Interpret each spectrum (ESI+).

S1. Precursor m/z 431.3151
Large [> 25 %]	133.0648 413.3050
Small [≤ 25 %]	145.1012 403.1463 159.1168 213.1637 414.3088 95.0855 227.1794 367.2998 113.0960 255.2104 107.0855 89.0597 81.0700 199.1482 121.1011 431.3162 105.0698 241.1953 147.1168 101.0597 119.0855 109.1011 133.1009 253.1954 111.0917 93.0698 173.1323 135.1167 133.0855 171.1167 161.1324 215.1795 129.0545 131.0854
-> Composition C27H43O4+; not identified further. Likely class: Steroids and steroid derivatives. Estimated probability 1.00. Eluted at 5.2 min.
Annotated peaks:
  81.0700 C6H9+
  93.0698 C7H9+
  95.0855 C7H11+
  101.0597 C5H9O2+
  105.0698 C8H9+
  107.0855 C8H11+
  109.1011 C8H13+
  113.0960 C7H13O+
  119.0855 C9H11+
  121.1011 C9H13+
  129.0545 C6H9O3+
  131.0854 C10H11+
  133.0648 C9H9O+
  135.1167 C10H15+
  145.1012 C11H13+
  147.1168 C11H15+
  159.1168 C12H15+
  161.1324 C12H17+
  171.1167 C13H15+
  173.1323 C13H17+
  199.1482 C15H19+
  213.1637 C16H21+
  215.1795 C16H23+
  227.1794 C17H23+
  241.1953 C18H25+
  253.1954 C19H25+
  255.2104 C19H27+
  367.2998 C26H39O+
  413.3050 C27H41O3+
  431.3162 C27H43O4+ precursor

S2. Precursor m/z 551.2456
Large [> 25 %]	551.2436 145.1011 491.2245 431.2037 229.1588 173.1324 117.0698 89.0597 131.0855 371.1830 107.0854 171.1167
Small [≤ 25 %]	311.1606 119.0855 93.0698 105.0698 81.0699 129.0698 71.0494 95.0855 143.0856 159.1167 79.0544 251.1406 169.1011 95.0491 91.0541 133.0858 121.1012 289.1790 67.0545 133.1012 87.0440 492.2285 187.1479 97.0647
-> C26H40NaO11+; most likely C26H40O11 as [M+Na]+. No structure assigned. Estimated probability 0.99. Eluted at 5.3 min.
Annotated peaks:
  67.0545 C5H7+
  71.0494 C4H7O+
  79.0544 C6H7+
  81.0699 C6H9+
  87.0440 C4H7O2+
  89.0597 C4H9O2+
  91.0541 C7H7+
  93.0698 C7H9+
  95.0491 C6H7O+
  95.0855 C7H11+
  97.0647 C6H9O+
  105.0698 C8H9+
  107.0854 C8H11+
  117.0698 C9H9+
  119.0855 C9H11+
  121.1012 C9H13+
  129.0698 C10H9+
  131.0855 C10H11+
  143.0856 C11H11+
  145.1011 C11H13+
  159.1167 C12H15+
  169.1011 C13H13+
  171.1167 C13H15+
  173.1324 C13H17+
  187.1479 C14H19+
  229.1588 C16H21O+
  251.1406 C16H20NaO+
  289.1790 C18H25O3+
  311.1606 C18H24NaO3+
  371.1830 C20H28NaO5+
  431.2037 C22H32NaO7+
  491.2245 C24H36NaO9+
  551.2436 C26H40NaO11+ precursor

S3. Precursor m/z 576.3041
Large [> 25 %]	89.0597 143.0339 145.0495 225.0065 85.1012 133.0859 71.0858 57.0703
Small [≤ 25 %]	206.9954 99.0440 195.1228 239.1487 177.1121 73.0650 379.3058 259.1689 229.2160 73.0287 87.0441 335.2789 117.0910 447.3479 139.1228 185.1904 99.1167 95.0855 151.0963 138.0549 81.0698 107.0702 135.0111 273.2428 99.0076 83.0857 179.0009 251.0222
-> C24H50NO12S+; most likely C24H46O12S as [M+NH4]+. No structure assigned. Estimated probability 0.94. Eluted at 5.3 min.
Annotated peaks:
  57.0703 C4H9+
  71.0858 C5H11+
  73.0287 C3H5O2+
  73.0650 C4H9O+
  85.1012 C6H13+
  87.0441 C4H7O2+
  89.0597 C4H9O2+
  99.0440 C5H7O2+
  99.1167 C7H15+
  117.0910 C6H13O2+
  143.0339 C6H7O4+
  145.0495 C6H9O4+
  177.1121 C8H17O4+
  185.1904 C12H25O+
  195.1228 C8H19O5+
  206.9954 C6H7O6S+
  225.0065 C6H9O7S+
  229.2160 C14H29O2+
  239.1487 C10H23O6+
  259.1689 C17H23O2+
  335.2789 C18H39O5+
  379.3058 C20H43O6+

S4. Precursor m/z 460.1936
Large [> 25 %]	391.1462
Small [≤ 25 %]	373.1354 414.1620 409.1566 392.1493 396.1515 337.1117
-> Not annotated. Eluted at 5.2 min.

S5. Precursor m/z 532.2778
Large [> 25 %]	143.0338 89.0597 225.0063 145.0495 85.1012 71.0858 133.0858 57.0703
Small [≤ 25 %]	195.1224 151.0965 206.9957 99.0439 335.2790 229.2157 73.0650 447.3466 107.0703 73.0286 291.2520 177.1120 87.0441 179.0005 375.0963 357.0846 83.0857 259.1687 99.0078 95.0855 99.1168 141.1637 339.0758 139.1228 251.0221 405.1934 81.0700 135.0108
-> C22H46NO11S+; most likely C22H42O11S as [M+NH4]+. No structure assigned. Likely class: Fatty Acyls. Estimated probability 0.95. Eluted at 5.2 min.
Annotated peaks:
  57.0703 C4H9+
  71.0858 C5H11+
  73.0286 C3H5O2+
  73.0650 C4H9O+
  85.1012 C6H13+
  87.0441 C4H7O2+
  89.0597 C4H9O2+
  99.0439 C5H7O2+
  107.0703 C4H11O3+
  143.0338 C6H7O4+
  145.0495 C6H9O4+
  151.0965 C6H15O4+
  177.1120 C8H17O4+
  179.0005 C5H7O5S+
  195.1224 C8H19O5+
  206.9957 C6H7O6S+
  225.0063 C6H9O7S+
  229.2157 C14H29O2+
  291.2520 C16H35O4+
  335.2790 C18H39O5+

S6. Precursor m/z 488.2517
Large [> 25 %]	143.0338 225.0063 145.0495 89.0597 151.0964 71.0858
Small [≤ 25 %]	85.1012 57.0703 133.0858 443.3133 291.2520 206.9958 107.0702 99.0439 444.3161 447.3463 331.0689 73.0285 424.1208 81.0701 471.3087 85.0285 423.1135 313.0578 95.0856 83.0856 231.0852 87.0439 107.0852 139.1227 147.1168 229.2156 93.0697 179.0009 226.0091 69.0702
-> C20H42NO10S+; most likely C20H38O10S as [M+NH4]+. No structure assigned. Estimated probability 0.98. Eluted at 5.2 min.
Candidates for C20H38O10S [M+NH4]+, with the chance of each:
  CCCCCCCCCCOCCOCCOCCOC(=O)CC(C(=O)O)S(=O)(=O)O (in silico) 0.08
  CCCCCCCCCCOCCOCCOCCOC(=O)C(CC(=O)O)S(=O)(=O)O (in silico) 0.06
  not listed 0.86
Annotated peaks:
  57.0703 C4H9+
  71.0858 C5H11+
  73.0285 C3H5O2+
  81.0701 C6H9+
  83.0856 C6H11+
  85.0285 C4H5O2+
  85.1012 C6H13+
  89.0597 C4H9O2+
  95.0856 C7H11+
  99.0439 C5H7O2+
  107.0702 C4H11O3+
  143.0338 C6H7O4+
  145.0495 C6H9O4+
  151.0964 C6H15O4+
  206.9958 C6H7O6S+
  225.0063 C6H9O7S+
  231.0852 C10H15O6+
  291.2520 C16H35O4+
  331.0689 C10H19O10S+

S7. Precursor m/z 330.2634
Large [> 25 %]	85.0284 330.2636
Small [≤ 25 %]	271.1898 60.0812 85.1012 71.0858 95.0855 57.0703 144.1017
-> [M+H]+ of CAR 11:0, C18H35NO4 (rule-based lipid annotation). Eluted at 5.3 min.
Annotated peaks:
  60.0812 C3H10N+
  85.0284 C4H5O2+
  85.1012 C6H13+
  271.1898 C15H27O4+
  330.2636 C18H36NO4+ precursor

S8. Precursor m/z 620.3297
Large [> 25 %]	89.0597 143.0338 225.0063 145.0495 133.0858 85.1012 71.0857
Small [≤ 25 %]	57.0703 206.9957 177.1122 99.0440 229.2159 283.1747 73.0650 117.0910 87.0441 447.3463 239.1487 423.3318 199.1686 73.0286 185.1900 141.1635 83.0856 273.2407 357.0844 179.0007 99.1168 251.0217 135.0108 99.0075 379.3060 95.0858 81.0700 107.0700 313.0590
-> C26H54NO13S+; most likely C26H50O13S as [M+NH4]+. No structure assigned. Likely class: Fatty Acyls. Estimated probability 0.96. Eluted at 5.3 min.
Candidates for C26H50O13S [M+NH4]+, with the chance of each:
  CCCCCCCCCCOCCOCCOCCOCCOCCOCCOC(=O)C(CC(=O)O)S(=O)(=O)O (in silico) 0.06
  CCCCCCCCCCOCCOCCOCCOCCOCCOCCOC(=O)CC(C(=O)O)S(=O)(=O)O (in silico) 0.05
  not listed 0.89
Annotated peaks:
  57.0703 C4H9+
  71.0857 C5H11+
  73.0286 C3H5O2+
  73.0650 C4H9O+
  83.0856 C6H11+
  85.1012 C6H13+
  87.0441 C4H7O2+
  89.0597 C4H9O2+
  99.0440 C5H7O2+
  117.0910 C6H13O2+
  141.1635 C10H21+
  143.0338 C6H7O4+
  145.0495 C6H9O4+
  177.1122 C8H17O4+
  185.1900 C12H25O+
  199.1686 C12H23O2+
  206.9957 C6H7O6S+
  225.0063 C6H9O7S+
  229.2159 C14H29O2+
  239.1487 C10H23O6+
  283.1747 C12H27O7+
  423.3318 C22H47O7+

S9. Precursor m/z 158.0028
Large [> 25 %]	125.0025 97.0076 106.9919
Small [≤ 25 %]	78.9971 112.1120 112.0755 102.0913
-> Unassigned. Eluted at 5.2 min.

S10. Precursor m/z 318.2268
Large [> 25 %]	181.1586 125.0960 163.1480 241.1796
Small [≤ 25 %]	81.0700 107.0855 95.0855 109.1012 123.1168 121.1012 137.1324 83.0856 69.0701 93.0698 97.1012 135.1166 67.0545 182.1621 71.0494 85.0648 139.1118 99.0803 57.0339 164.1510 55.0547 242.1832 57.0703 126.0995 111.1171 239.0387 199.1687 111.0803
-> C16H32NO5+; most likely C16H28O5 as [M+NH4]+. No structure assigned. Estimated probability 0.93. Eluted at 5.3 min.
Annotated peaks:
  67.0545 C5H7+
  69.0701 C5H9+
  71.0494 C4H7O+
  81.0700 C6H9+
  83.0856 C6H11+
  93.0698 C7H9+
  95.0855 C7H11+
  97.1012 C7H13+
  107.0855 C8H11+
  109.1012 C8H13+
  121.1012 C9H13+
  123.1168 C9H15+
  125.0960 C8H13O+
  135.1166 C10H15+
  137.1324 C10H17+
  163.1480 C12H19+
  181.1586 C12H21O+
  241.1796 C14H25O3+

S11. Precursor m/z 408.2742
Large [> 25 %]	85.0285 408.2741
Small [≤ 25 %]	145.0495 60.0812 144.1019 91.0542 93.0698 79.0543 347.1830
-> [M+H]+ of CAR 16:4;O, C23H37NO5 (rule-based lipid annotation). The places of the oxygens and of any double bond are not determined. Eluted at 5.3 min.
Annotated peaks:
  60.0812 C3H10N+
  85.0285 C4H5O2+
  144.1019 C7H14NO2+
  145.0495 C6H9O4+
  408.2741 C23H38NO5+ precursor

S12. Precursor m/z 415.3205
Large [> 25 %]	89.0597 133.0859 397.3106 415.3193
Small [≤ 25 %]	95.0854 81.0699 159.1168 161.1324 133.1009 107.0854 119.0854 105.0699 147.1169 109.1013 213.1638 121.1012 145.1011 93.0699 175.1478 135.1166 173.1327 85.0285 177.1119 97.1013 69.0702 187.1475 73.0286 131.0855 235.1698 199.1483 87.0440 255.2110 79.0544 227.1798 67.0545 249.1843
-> Composition C27H43O3+; not identified further. Estimated probability 1.00. Eluted at 5.2 min.
Annotated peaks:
  67.0545 C5H7+
  69.0702 C5H9+
  73.0286 C3H5O2+
  79.0544 C6H7+
  81.0699 C6H9+
  85.0285 C4H5O2+
  87.0440 C4H7O2+
  93.0699 C7H9+
  95.0854 C7H11+
  97.1013 C7H13+
  105.0699 C8H9+
  107.0854 C8H11+
  109.1013 C8H13+
  119.0854 C9H11+
  121.1012 C9H13+
  131.0855 C10H11+
  135.1166 C10H15+
  145.1011 C11H13+
  147.1169 C11H15+
  159.1168 C12H15+
  161.1324 C12H17+
  173.1327 C13H17+
  175.1478 C13H19+
  187.1475 C14H19+
  199.1483 C15H19+
  213.1638 C16H21+
  227.1798 C17H23+
  235.1698 C15H23O2+
  249.1843 C16H25O2+
  255.2110 C19H27+
  397.3106 C27H41O2+
  415.3193 C27H43O3+ precursor

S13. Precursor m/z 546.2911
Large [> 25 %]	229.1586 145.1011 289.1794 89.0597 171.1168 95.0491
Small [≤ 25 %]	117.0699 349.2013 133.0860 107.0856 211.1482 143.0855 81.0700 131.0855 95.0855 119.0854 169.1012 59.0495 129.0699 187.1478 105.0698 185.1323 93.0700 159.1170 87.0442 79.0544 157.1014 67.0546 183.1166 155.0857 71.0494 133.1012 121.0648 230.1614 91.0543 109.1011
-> C26H44NO11+; most likely C26H40O11 as [M+NH4]+. No structure assigned. Estimated probability 0.99. Eluted at 5.3 min.
Annotated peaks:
  59.0495 C3H7O+
  67.0546 C5H7+
  71.0494 C4H7O+
  79.0544 C6H7+
  81.0700 C6H9+
  87.0442 C4H7O2+
  89.0597 C4H9O2+
  91.0543 C7H7+
  93.0700 C7H9+
  95.0491 C6H7O+
  95.0855 C7H11+
  105.0698 C8H9+
  107.0856 C8H11+
  109.1011 C8H13+
  117.0699 C9H9+
  119.0854 C9H11+
  121.0648 C8H9O+
  129.0699 C10H9+
  131.0855 C10H11+
  143.0855 C11H11+
  145.1011 C11H13+
  155.0857 C12H11+
  157.1014 C12H13+
  159.1170 C12H15+
  169.1012 C13H13+
  171.1168 C13H15+
  183.1166 C14H15+
  185.1323 C14H17+
  187.1478 C14H19+
  211.1482 C16H19+
  229.1586 C16H21O+
  289.1794 C18H25O3+
  349.2013 C20H29O5+

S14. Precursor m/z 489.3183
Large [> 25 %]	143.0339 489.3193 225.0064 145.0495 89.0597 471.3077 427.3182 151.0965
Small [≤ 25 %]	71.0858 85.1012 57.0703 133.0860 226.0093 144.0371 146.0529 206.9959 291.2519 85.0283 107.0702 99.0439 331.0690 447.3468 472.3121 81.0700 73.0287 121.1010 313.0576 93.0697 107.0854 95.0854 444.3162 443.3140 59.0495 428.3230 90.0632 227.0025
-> C27H46NaO6+; most likely C27H46O6 as [M+Na]+. No structure assigned. Estimated probability 0.98. Eluted at 5.2 min.
Annotated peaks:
  57.0703 C4H9+
  59.0495 C3H7O+
  71.0858 C5H11+
  73.0287 C3H5O2+
  81.0700 C6H9+
  85.0283 C4H5O2+
  85.1012 C6H13+
  93.0697 C7H9+
  95.0854 C7H11+
  99.0439 C5H7O2+
  107.0702 C4H11O3+
  107.0854 C8H11+
  121.1010 C9H13+
  143.0339 C6H7O4+
  145.0495 C6H9O4+
  151.0965 C6H15O4+
  291.2519 C16H35O4+
  427.3182 C26H44NaO3+
  443.3140 C26H44NaO4+
  471.3077 C27H44NaO5+
  489.3193 C27H46NaO6+ precursor

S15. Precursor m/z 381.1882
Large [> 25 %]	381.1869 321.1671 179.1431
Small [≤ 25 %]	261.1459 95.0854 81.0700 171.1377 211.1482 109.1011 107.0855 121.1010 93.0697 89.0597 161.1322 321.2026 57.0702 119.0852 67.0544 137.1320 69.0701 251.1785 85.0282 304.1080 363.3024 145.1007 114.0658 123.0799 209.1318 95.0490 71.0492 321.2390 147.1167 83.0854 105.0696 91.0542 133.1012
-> C18H30NaO7+; most likely C18H30O7 as [M+Na]+. No structure assigned. Estimated probability 0.95. Eluted at 5.3 min.
Annotated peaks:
  57.0702 C4H9+
  67.0544 C5H7+
  69.0701 C5H9+
  71.0492 C4H7O+
  81.0700 C6H9+
  83.0854 C6H11+
  85.0282 C4H5O2+
  89.0597 C4H9O2+
  91.0542 C7H7+
  93.0697 C7H9+
  95.0490 C6H7O+
  95.0854 C7H11+
  105.0696 C8H9+
  107.0855 C8H11+
  109.1011 C8H13+
  119.0852 C9H11+
  121.1010 C9H13+
  123.0799 C8H11O+
  137.1320 C10H17+
  145.1007 C11H13+
  147.1167 C11H15+
  161.1322 C12H17+
  171.1377 C10H19O2+
  179.1431 C12H19O+
  209.1318 C16H17+
  211.1482 C16H19+
  261.1459 C14H22NaO3+
  321.1671 C16H26NaO5+
  381.1869 C18H30NaO7+ precursor

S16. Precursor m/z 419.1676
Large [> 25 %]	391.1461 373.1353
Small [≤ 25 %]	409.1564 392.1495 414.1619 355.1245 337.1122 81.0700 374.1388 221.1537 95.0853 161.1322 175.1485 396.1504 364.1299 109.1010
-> No annotation. Eluted at 5.2 min.

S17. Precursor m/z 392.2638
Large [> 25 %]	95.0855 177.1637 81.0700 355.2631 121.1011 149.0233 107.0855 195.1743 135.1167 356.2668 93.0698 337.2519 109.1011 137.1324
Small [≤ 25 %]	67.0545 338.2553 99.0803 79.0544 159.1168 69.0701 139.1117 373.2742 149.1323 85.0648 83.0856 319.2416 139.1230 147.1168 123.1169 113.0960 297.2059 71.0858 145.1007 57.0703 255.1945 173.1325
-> C19H38NO7+; most likely C19H34O7 as [M+NH4]+. No structure assigned. Estimated probability 0.96. Eluted at 5.3 min.
Annotated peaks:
  57.0703 C4H9+
  67.0545 C5H7+
  69.0701 C5H9+
  71.0858 C5H11+
  79.0544 C6H7+
  81.0700 C6H9+
  83.0856 C6H11+
  85.0648 C5H9O+
  93.0698 C7H9+
  95.0855 C7H11+
  99.0803 C6H11O+
  107.0855 C8H11+
  109.1011 C8H13+
  113.0960 C7H13O+
  121.1011 C9H13+
  123.1169 C9H15+
  135.1167 C10H15+
  137.1324 C10H17+
  139.1117 C9H15O+
  145.1007 C11H13+
  147.1168 C11H15+
  149.0233 C8H5O3+
  149.1323 C11H17+
  159.1168 C12H15+
  173.1325 C13H17+
  177.1637 C13H21+
  195.1743 C13H23O+
  255.1945 C15H27O3+
  297.2059 C17H29O4+

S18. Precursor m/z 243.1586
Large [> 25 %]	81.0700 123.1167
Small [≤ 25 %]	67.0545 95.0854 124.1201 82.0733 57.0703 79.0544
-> C13H23O4+; most likely C13H22O4 as [M+H]+. No structure assigned. Estimated probability 0.94. Eluted at 5.2 min.
Annotated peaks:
  67.0545 C5H7+
  81.0700 C6H9+
  95.0854 C7H11+
  123.1167 C9H15+

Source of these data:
Organism or sample type: Homo sapiens
Acquired on: Q Exactive
Study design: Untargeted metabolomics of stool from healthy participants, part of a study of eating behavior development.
Method: C18 RP-UHPLC, Q Exactive, positive mode
Extract: ethanol-water (9:1)
Material: stool
Clinical group: healthy
Project: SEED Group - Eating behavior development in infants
